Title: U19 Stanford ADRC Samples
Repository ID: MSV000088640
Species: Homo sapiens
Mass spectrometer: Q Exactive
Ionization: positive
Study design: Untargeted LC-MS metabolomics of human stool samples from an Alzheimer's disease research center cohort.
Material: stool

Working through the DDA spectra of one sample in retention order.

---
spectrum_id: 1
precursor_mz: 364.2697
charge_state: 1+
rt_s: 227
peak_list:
  81.070: 15  # C6H9+
  95.086: 22  # C7H11+
  109.101: 11  # C8H13+
  121.101: 11  # C9H13+
  133.101: 10  # C10H13+
  275.201: 56  # C18H27O2+
  276.204: 12
  293.211: 100  # C18H29O3+
  294.215: 20
  311.222: 30  # C18H31O4+
Result: C18H38NO6+; most likely C18H34O6 as [M+NH4]+. No structure assigned. Class: Fatty Acyls. (p = 0.96).
Ranked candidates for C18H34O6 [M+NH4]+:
  Phloionic acid, O=C(O)CCCCCCCC(O)C(O)CCCCCCCC(=O)O: 0.46
  something else: 0.54

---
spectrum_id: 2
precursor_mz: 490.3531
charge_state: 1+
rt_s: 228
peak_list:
  70.065: 20  # C4H8N+
  121.065: 15  # C8H9O+
  161.133: 24  # C12H17+
  255.211: 21  # C19H27+
  273.221: 50  # C19H29O+
  383.294: 22  # C26H39O2+
  412.321: 18  # C27H42NO2+
  430.332: 100  # C27H44NO3+
  431.335: 31
  490.353: 46  # precursor
Result: C29H48NO5+; most likely C29H47NO5 as [M+H]+. No structure assigned. Class: Steroids and steroid derivatives. (p = 0.92).
Ranked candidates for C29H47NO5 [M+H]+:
  CC(=O)OC1CC(CO)CNC12OC1CC3C4CCC5CC(O)CCC5(C)C4CCC3(C)C1C2C (in silico): 0.15
  CC(=O)OC1CCC2(C)C(CCC3C2CCC2(C)C3CC3OC4(NCC(CO)CC4O)C(C)C32)C1 (in silico): 0.03
  something else: 0.82

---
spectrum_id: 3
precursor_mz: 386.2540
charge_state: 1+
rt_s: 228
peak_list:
  81.070: 28  # C6H9+
  99.044: 50  # C5H7O2+
  125.096: 27  # C8H13O+
  133.101: 22  # C10H13+
  167.107: 30  # C10H15O2+
  183.102: 33  # C10H15O3+
  209.118: 21  # C12H17O3+
  293.175: 24  # C17H25O4+
  333.206: 39  # C20H29O4+
  351.217: 100  # C20H31O5+
Result: C20H36NO6+; most likely C20H32O6 as [M+NH4]+. No structure assigned. (p = 0.96)

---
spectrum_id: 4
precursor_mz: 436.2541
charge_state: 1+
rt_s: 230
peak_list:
  83.086: 57  # C6H11+
  125.096: 64  # C8H13O+
  144.045: 65
  175.097: 49  # C8H15O4+
  189.112: 57  # C9H17O4+
  213.112: 83  # C11H17O4+
  227.128: 91  # C12H19O4+
  231.123: 99  # C11H19O5+
  245.139: 100  # C12H21O5+
  401.217: 60  # C20H33O8+
Result: Composition C20H38NO9+; not identified further. Class: Glycerolipids. (p = 0.99)

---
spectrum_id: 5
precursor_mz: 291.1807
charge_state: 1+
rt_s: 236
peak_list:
  57.070: 17  # C4H9+
  89.060: 58  # C4H9O2+
  101.060: 16  # C5H9O2+
  101.096: 12  # C6H13O+
  107.070: 25  # C4H11O3+
  111.044: 31  # C6H7O2+
  145.123: 19  # C8H17O2+
  155.071: 38  # C8H11O3+
  163.133: 52  # C8H19O3+
  173.081: 100  # C8H13O4+
Result: C14H27O6+; most likely C14H26O6 as [M+H]+. No structure assigned. (p = 0.97).
Ranked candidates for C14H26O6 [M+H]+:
  6-[2-(2-butoxyethoxy)ethoxy]-6-oxohexanoic acid, CCCCOCCOCCOC(=O)CCCCC(=O)O: 0.46
  something else: 0.54

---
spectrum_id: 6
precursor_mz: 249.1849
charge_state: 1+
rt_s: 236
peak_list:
  67.055: 22  # C5H7+
  79.054: 28  # C6H7+
  81.070: 29  # C6H9+
  93.070: 58  # C7H9+
  95.086: 25  # C7H11+
  107.086: 40  # C8H11+
  121.101: 90  # C9H13+
  133.102: 24  # C10H13+
  135.117: 29  # C10H15+
  249.185: 100  # precursor
Result: Level 4: C16H25O2+.

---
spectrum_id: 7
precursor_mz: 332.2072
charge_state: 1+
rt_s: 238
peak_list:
  81.070: 35  # C6H9+
  95.086: 23  # C7H11+
  109.065: 22  # C7H9O+
  127.076: 41  # C7H11O2+
  137.060: 100  # C8H9O2+
  149.060: 51  # C9H9O2+
  155.070: 46  # C8H11O3+
  173.081: 75  # C8H13O4+
  279.232: 28
  315.180: 57  # C16H27O6+
Result: C16H30NO6+; most likely C16H26O6 as [M+NH4]+. No structure assigned. (p = 0.91)

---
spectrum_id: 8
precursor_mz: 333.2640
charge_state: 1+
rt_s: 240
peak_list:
  67.055: 48  # C5H7+
  81.070: 66  # C6H9+
  85.101: 22  # C6H13+
  95.086: 58  # C7H11+
  109.101: 31  # C8H13+
  113.096: 23  # C7H13O+
  123.117: 27  # C9H15+
  149.133: 22  # C11H17+
  279.232: 100  # C18H31O2+
  280.236: 25
Result: C18H37O5+; most likely C18H36O5 as [M+H]+. No structure assigned. Class: Fatty Acyls. (p = 0.99).
Ranked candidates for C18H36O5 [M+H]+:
  CCCCCC(O)C(O)CC(O)CCCCCCCCC(=O)O (in silico): 0.05
  9,10,13-trihydroxystearic acid, CCCCCC(O)CCC(O)C(O)CCCCCCCC(=O)O: 0.04
  9,12,13-trihydroxyoctadecanoic acid, CCCCCC(O)C(O)CCC(O)CCCCCCCC(=O)O (in silico): 0.03
  something else: 0.88

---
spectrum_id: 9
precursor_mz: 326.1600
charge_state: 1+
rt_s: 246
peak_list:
  57.070: 14  # C4H9+
  93.070: 15  # C7H9+
  95.086: 20  # C7H11+
  99.044: 24  # C5H7O2+
  107.086: 17  # C8H11+
  109.101: 14  # C8H13+
  123.081: 17  # C8H11O+
  143.071: 26  # C7H11O3+
  149.060: 100  # C9H9O2+
  291.196: 21
Result: C16H24NO6+; most likely C16H20O6 as [M+NH4]+. No structure assigned. Class: Benzene and substituted derivatives. (p = 0.94).
Ranked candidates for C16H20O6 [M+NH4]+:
  CC(=O)CCC(=O)OCCOCCOC(=O)c1ccccc1 (in silico): 0.14
  something else: 0.86

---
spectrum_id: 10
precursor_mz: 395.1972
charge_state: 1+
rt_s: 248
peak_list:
  95.086: 3
  107.049: 34  # C7H7O+
  125.097: 5  # C8H13O+
  127.112: 3
  152.071: 3
  229.134: 23  # C14H17N2O+
  271.144: 5  # C16H19N2O2+
  289.155: 100  # C16H21N2O3+
  290.158: 17
  395.198: 7  # precursor
Result: C23H27N2O4+; most likely C23H26N2O4 as [M+H]+. No structure assigned. (p = 0.96)

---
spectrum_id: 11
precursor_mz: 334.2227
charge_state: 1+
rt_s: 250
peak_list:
  55.055: 11  # C4H7+
  83.086: 56  # C6H11+
  97.101: 18  # C7H13+
  111.081: 45  # C7H11O+
  125.096: 29  # C8H13O+
  129.091: 73  # C7H13O2+
  157.086: 40  # C8H13O3+
  175.097: 100  # C8H15O4+
  189.113: 29  # C9H17O4+
  299.185: 18  # C16H27O5+
Result: C16H32NO6+; most likely C16H28O6 as [M+NH4]+. No structure assigned. (p = 0.98)

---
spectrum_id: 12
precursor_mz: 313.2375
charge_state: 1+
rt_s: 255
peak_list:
  71.086: 45  # C5H11+
  81.070: 32  # C6H9+
  95.086: 29  # C7H11+
  99.081: 39  # C6H11O+
  109.101: 34  # C8H13+
  141.128: 54  # C9H17O+
  149.060: 59  # C9H9O2+
  163.075: 74  # C10H11O2+
  277.216: 64  # C18H29O2+
  295.227: 100  # C18H31O3+
Result: C18H33O4+; most likely C18H32O4 as [M+H]+. No structure assigned. (p = 0.79)

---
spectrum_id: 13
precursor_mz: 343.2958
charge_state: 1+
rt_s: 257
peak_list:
  89.060: 11
  95.086: 14  # C7H11+
  105.034: 14  # C7H5O+
  107.086: 9  # C8H11+
  109.101: 8  # C8H13+
  123.081: 14  # C8H11O+
  163.075: 24  # C10H11O2+
  240.232: 100  # C15H30NO+
  241.236: 18
  291.196: 13
Result: Composition C19H39N2O3+; not identified further. (p = 1.00)

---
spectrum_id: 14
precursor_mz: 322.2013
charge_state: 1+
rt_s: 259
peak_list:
  91.892: 14
  109.065: 13  # C7H9O+
  119.086: 10  # C9H11+
  122.097: 11  # C8H12N+
  139.113: 10  # C9H15O+
  143.107: 10  # C8H15O2+
  199.170: 100  # C12H23O2+
  200.173: 12
  304.191: 14  # C18H26NO3+
  322.204: 9  # precursor
Result: Composition C18H28NO4+; not identified further. (p = 0.93)

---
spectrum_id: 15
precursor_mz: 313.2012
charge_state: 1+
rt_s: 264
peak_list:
  81.070: 17  # C6H9+
  83.086: 34  # C6H11+
  97.101: 74  # C7H13+
  107.086: 23  # C8H11+
  125.096: 100  # C8H13O+
  149.060: 28  # C9H9O2+
  153.091: 18  # C9H13O2+
  171.102: 20  # C9H15O3+
  189.112: 67  # C9H17O4+
  277.181: 17  # C17H25O3+
Result: Ion formula probably C17H29O5+. (p = 0.88)

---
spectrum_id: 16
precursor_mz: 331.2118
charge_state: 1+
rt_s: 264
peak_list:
  83.086: 15  # C6H11+
  97.101: 47  # C7H13+
  107.086: 17  # C8H11+
  125.096: 85  # C8H13O+
  143.107: 17  # C8H15O2+
  149.060: 53  # C9H9O2+
  153.091: 11  # C9H13O2+
  171.102: 42  # C9H15O3+
  189.113: 100  # C9H17O4+
  190.116: 14
Result: C17H31O6+; most likely C17H30O6 as [M+H]+. No structure assigned. (p = 0.95).
Ranked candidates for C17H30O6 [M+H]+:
  O=C(O)CCCCCCCOC(=O)CCCCCCCC(=O)O (in silico): 0.10
  something else: 0.90

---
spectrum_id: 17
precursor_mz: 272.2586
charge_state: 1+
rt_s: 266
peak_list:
  57.070: 2
  86.060: 6  # C4H8NO+
  88.076: 2
  90.977: 6
  100.076: 15  # C5H10NO+
  106.086: 2
  237.185: 3
  254.248: 100  # C16H32NO+
  255.251: 19
  272.259: 34  # precursor
Result: C16H34NO2+; most likely C16H33NO2 as [M+H]+. No structure assigned. (p = 0.80).
Ranked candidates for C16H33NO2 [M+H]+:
  CCCCCCCCCCCCN1CCOC(O)C1 (in silico): 0.11
  something else: 0.89

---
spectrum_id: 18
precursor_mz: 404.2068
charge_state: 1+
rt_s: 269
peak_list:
  69.034: 17  # C4H5O+
  81.070: 8  # C6H9+
  97.065: 7  # C6H9O+
  99.044: 6  # C5H7O2+
  105.070: 100  # C8H9+
  106.073: 12
  111.044: 8  # C6H7O2+
  121.065: 50  # C8H9O+
  219.139: 6
  320.743: 7
Result: C22H30NO6+; most likely C22H26O6 as [M+NH4]+. No structure assigned. (p = 0.91).
Ranked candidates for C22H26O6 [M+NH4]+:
  Cc1ccc(C2OC3COC(c4ccc(C)cc4)OC3C(C(O)CO)O2)cc1: 0.47
  Cc1ccc(C2OCC(C(O)C(O)C3COC(c4ccc(C)cc4)O3)O2)cc1: 0.09
  Cc1ccccc1C1OC2COC(c3ccccc3C)OC2C(C(O)CO)O1: 0.04
  Cc1ccc(C2OCC(C3OC(c4ccc(C)cc4)OC3C(O)CO)O2)cc1: 0.03
  something else: 0.37

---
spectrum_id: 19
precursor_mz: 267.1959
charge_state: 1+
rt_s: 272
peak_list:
  69.070: 49  # C5H9+
  71.049: 29  # C4H7O+
  81.070: 48  # C6H9+
  83.086: 31  # C6H11+
  93.070: 38  # C7H9+
  95.086: 41  # C7H11+
  109.101: 49  # C8H13+
  123.081: 42  # C8H11O+
  249.185: 84  # C16H25O2+
  267.196: 100  # precursor
Result: Composition C16H27O3+; not identified further. (p = 0.98)

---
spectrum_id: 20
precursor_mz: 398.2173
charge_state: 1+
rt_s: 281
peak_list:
  81.070: 12  # C6H9+
  91.892: 13
  93.070: 8  # C7H9+
  95.086: 8  # C7H11+
  105.034: 65  # C7H5O+
  149.060: 100  # C9H9O2+
  153.091: 9  # C9H13O2+
  215.128: 49  # C11H19O4+
  287.094: 9
  291.341: 8
Result: C20H32NO7+; most likely C20H28O7 as [M+NH4]+. No structure assigned. Class: Benzene and substituted derivatives. (p = 0.93).
Ranked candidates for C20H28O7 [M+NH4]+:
  O=C(O)CCCCCCCC(=O)OCCOCCOC(=O)c1ccccc1 (in silico): 0.14
  something else: 0.86

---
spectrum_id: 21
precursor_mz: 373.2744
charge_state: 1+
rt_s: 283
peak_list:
  90.977: 13
  105.033: 2
  145.101: 5  # C11H13+
  147.044: 100  # C9H7O2+
  148.047: 6
  149.060: 46  # C9H9O2+
  150.063: 4
  191.070: 9  # C11H11O3+
  211.097: 4
  309.258: 5  # C23H33+
Result: Composition C24H37O3+; not identified further. Class: Steroids and steroid derivatives. (p = 1.00).
Ranked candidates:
  CC(CCC(=O)O)C1CCC2C3CCC4CC=CCC4(C)C3CC(=O)C12C as [M+H]+ (in silico): 0.06
  12-Ketolithocholic acid, CC(CCC(=O)O)C1CCC2C3CCC4CC(O)CCC4(C)C3CC(=O)C12C as [M+H-H2O]+: 0.04
  something else: 0.90

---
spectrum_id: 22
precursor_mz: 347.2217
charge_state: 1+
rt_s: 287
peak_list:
  80.948: 19
  90.977: 15
  165.091: 100  # C10H13O2+
  175.112: 12  # C12H15O+
  177.091: 18  # C11H13O2+
  191.107: 13  # C12H15O2+
  203.107: 50  # C13H15O2+
  311.201: 14  # C21H27O2+
  329.212: 21  # C21H29O3+
  347.222: 15  # precursor
Result: Composition C21H31O4+; not identified further. (p = 1.00)

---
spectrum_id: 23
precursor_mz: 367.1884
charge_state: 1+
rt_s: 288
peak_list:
  57.070: 4  # C4H9+
  90.977: 12
  134.984: 5  # C3H4O4P+
  152.995: 23  # C3H6O5P+
  162.979: 16  # C4H4O5P+
  180.990: 100  # C4H6O6P+
  181.993: 5
  237.052: 9  # C8H14O6P+
  255.063: 6  # C8H16O7P+
  293.115: 4
Result: C16H32O7P+; most likely C16H31O7P as [M+H]+. No structure assigned. Class: Organic phosphonic acids and derivatives. (p = 0.93).
Ranked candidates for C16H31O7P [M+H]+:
  CCCCOC(=O)CC(C(=O)O)P(=O)(OCCCC)OCCCC (in silico): 0.07
  CCCCOC(=O)CC(C(=O)OCCCC)P(=O)(OCC)OCC (in silico): 0.05
  something else: 0.88

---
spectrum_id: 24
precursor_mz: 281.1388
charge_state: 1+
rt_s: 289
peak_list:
  57.034: 9  # C3H5O+
  69.034: 32  # C4H5O+
  85.029: 10  # C4H5O2+
  97.101: 10  # C7H13+
  107.086: 41  # C8H11+
  119.086: 11  # C9H11+
  129.055: 10  # C6H9O3+
  135.081: 100  # C9H11O+
  136.084: 11
  225.103: 9
Result: Composition C15H21O5+; not identified further. (p = 1.00).
Ranked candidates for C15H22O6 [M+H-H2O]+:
  Cc1ccc(C2OC(CO)C(O)C(C(O)CO)O2)cc1C: 0.27
  Cc1ccc(C2OCC(O)C(C(O)C(O)CO)O2)cc1C: 0.09
  Cc1ccc(C2OCC(O)C(C(O)C(O)CO)O2)c(C)c1: 0.07
  something else: 0.57

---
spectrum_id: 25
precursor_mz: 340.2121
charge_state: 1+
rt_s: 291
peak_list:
  57.070: 63  # C4H9+
  85.065: 68  # C5H9O+
  90.977: 22
  153.091: 19  # C9H13O2+
  179.070: 20  # C10H11O3+
  221.117: 100  # C13H17O3+
  259.170: 42  # C17H23O2+
  287.164: 93  # C18H23O3+
  305.175: 86  # C18H25O4+
  323.185: 62  # C18H27O5+
Result: C18H30NO5+; most likely C18H26O5 as [M+NH4]+. No structure assigned. (p = 0.97)

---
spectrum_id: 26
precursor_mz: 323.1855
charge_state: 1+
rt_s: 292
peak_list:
  62.060: 9
  71.086: 7  # C5H11+
  85.065: 7  # C5H9O+
  89.060: 6
  95.086: 12  # C7H11+
  199.170: 100  # C12H23O2+
  200.173: 32
  303.943: 5
  315.941: 6
  323.183: 8  # precursor
Result: Composition C18H27O5+; not identified further. Another ion of the same compound would help confirm this. (p = 0.97)

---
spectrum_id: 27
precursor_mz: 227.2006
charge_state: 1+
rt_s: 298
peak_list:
  69.070: 40  # C5H9+
  81.070: 49  # C6H9+
  83.086: 32  # C6H11+
  90.977: 45
  95.086: 100  # C7H11+
  109.101: 79  # C8H13+
  121.101: 47  # C9H13+
  123.117: 54  # C9H15+
  151.148: 46  # C11H19+
  209.154: 32
Result: C14H27O2+; most likely C14H26O2 as [M+H]+. No structure assigned. (p = 0.92)

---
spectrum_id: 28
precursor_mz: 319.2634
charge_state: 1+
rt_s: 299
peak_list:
  67.055: 84  # C5H7+
  81.034: 32  # C5H5O+
  81.070: 100  # C6H9+
  93.070: 40  # C7H9+
  95.086: 94  # C7H11+
  109.101: 48  # C8H13+
  113.060: 61  # C6H9O2+
  121.102: 44  # C9H13+
  123.117: 31  # C9H15+
  135.117: 34  # C10H15+
Result: Composition C21H35O2+; not identified further. (p = 1.00)

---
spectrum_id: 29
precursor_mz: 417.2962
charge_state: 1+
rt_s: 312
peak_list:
  60.045: 13  # C2H6NO+
  106.050: 60  # C3H8NO3+
  116.035: 11  # C4H6NO3+
  145.061: 100  # C5H9N2O3+
  163.071: 9  # C5H11N2O4+
  237.222: 20  # C16H29O+
  266.248: 11  # C17H32NO+
  284.258: 11  # C17H34NO2+
  312.254: 33  # C18H34NO3+
  399.286: 24  # C21H39N2O5+
Result: C21H41N2O6+; most likely C21H40N2O6 as [M+H]+. No structure assigned. Class: Carboxylic acids and derivatives. (p = 0.99).
Ranked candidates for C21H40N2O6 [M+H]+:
  CCCCCCCCCCCCCC(O)CC(=O)NCC(=O)NC(CO)C(=O)O (in silico): 0.15
  CC(C)CCCCCCCCCCC(O)CC(=O)NCC(=O)NC(CO)C(=O)O (in silico): 0.06
  something else: 0.79

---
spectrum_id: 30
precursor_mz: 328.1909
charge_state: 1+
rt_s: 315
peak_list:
  57.070: 7  # C4H9+
  90.977: 9
  103.054: 9  # C8H7+
  107.086: 9  # C8H11+
  131.049: 100  # C9H7O+
  161.060: 67  # C10H9O2+
  167.130: 17
  227.107: 7  # C15H15O2+
  229.123: 10  # C15H17O2+
  328.191: 32  # precursor
Result: Composition C20H26NO3+; not identified further. Class: Benzodioxoles. (p = 1.00)

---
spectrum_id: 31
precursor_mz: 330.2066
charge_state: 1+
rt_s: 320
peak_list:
  70.066: 4
  72.081: 22  # C4H10N+
  90.977: 6
  98.060: 8  # C5H8NO+
  105.034: 6  # C7H5O+
  135.044: 42  # C8H7O2+
  149.060: 100  # C9H9O2+
  163.075: 5  # C10H11O2+
  229.123: 9  # C15H17O2+
  330.206: 24  # precursor
Result: C20H28NO3+; most likely C20H27NO3 as [M+H]+. No structure assigned. Class: Benzodioxoles. (p = 0.97).
Ranked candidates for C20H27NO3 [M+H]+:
  Piperamide-C9:1, O=C(CCCCCCC=Cc1ccc2c(c1)OCO2)N1CCCC1: 0.30
  CC(C)CNC(=O)C=CCCCC=CCc1ccc2c(c1)OCO2: 0.05
  something else: 0.65

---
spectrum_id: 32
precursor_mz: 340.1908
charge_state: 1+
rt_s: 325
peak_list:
  69.070: 9  # C5H9+
  84.081: 9  # C5H10N+
  86.097: 15  # C5H12N+
  90.977: 8
  112.076: 86  # C6H10NO+
  131.049: 52  # C9H7O+
  138.092: 12  # C8H12NO+
  161.060: 35  # C10H9O2+
  179.131: 52  # C11H17NO+•
  340.191: 100  # precursor
Result: Composition C21H26NO3+; not identified further. Class: Benzodioxoles. (p = 0.99)

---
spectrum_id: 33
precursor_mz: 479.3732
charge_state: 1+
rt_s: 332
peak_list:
  69.070: 14  # C5H9+
  81.070: 22  # C6H9+
  83.086: 10  # C6H11+
  95.086: 15  # C7H11+
  109.101: 12  # C8H13+
  123.117: 11  # C9H15+
  137.133: 11  # C10H17+
  165.091: 100  # C10H13O2+
  166.095: 12
  205.123: 12  # C13H17O2+
Result: C29H51O5+; most likely C29H50O5 as [M+H]+. No structure assigned. Class: Prenol lipids. (p = 0.96).
Ranked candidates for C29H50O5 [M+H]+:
  Cc1c(C)c2c(c(C)c1O)CCC(C)(CCCC(C)CCCC(C)(O)CCC(O)C(C)(C)O)O2: 0.30
  Cc1c(C)c2c(c(C)c1O)CCC(C)(CCCC(CO)CCCC(CO)CCCC(C)CO)O2: 0.12
  CCC(O)C(O)CCC(C)(O)CCCC(C)CCCC1(C)CCc2c(C)c(O)c(C)c(C)c2O1: 0.06
  something else: 0.52

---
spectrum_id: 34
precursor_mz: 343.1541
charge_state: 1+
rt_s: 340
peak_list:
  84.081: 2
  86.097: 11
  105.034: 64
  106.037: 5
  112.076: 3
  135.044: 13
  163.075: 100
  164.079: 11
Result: Not annotated.

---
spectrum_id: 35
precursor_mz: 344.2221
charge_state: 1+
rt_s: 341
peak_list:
  84.081: 18  # C5H10N+
  86.097: 92  # C5H12N+
  98.097: 12  # C6H12N+
  105.034: 26  # C7H5O+
  112.076: 21  # C6H10NO+
  135.044: 100  # C8H7O2+
  163.075: 36  # C10H11O2+
  164.079: 15
  222.185: 9  # C14H24NO+
  344.222: 84  # precursor
Result: Composition C21H30NO3+; not identified further. Class: Benzodioxoles. Possibly formed in the source. (p = 1.00)

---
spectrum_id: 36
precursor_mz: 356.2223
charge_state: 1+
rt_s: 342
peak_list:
  57.070: 11  # C4H9+
  74.097: 19  # C4H12N+
  90.977: 17
  131.049: 10  # C9H7O+
  133.102: 12  # C10H13+
  135.044: 100  # C8H7O2+
  135.117: 26  # C10H15+
  161.060: 8  # C10H9O2+
  220.935: 9
  255.138: 15  # C17H19O2+
Result: Composition C22H30NO3+; not identified further. Class: Benzodioxoles. (p = 1.00)

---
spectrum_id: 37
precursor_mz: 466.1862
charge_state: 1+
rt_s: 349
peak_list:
  105.034: 28  # C7H5O+
  149.060: 100  # C9H9O2+
  150.063: 10
  193.086: 14  # C11H13O3+
  221.060: 5  # C15H9O2+
  241.216: 6
  327.123: 3
Result: C26H28NO7+; most likely C26H24O7 as [M+NH4]+. No structure assigned. (p = 0.96).
Ranked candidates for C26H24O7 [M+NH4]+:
  O=C(OCCOCCOC(=O)c1ccccc1COC(=O)c1ccccc1)c1ccccc1 (in silico): 0.11
  something else: 0.89

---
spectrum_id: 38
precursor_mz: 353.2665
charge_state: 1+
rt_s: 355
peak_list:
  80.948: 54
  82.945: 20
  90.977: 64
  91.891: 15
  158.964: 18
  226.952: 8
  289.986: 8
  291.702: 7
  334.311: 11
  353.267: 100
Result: Unassigned.
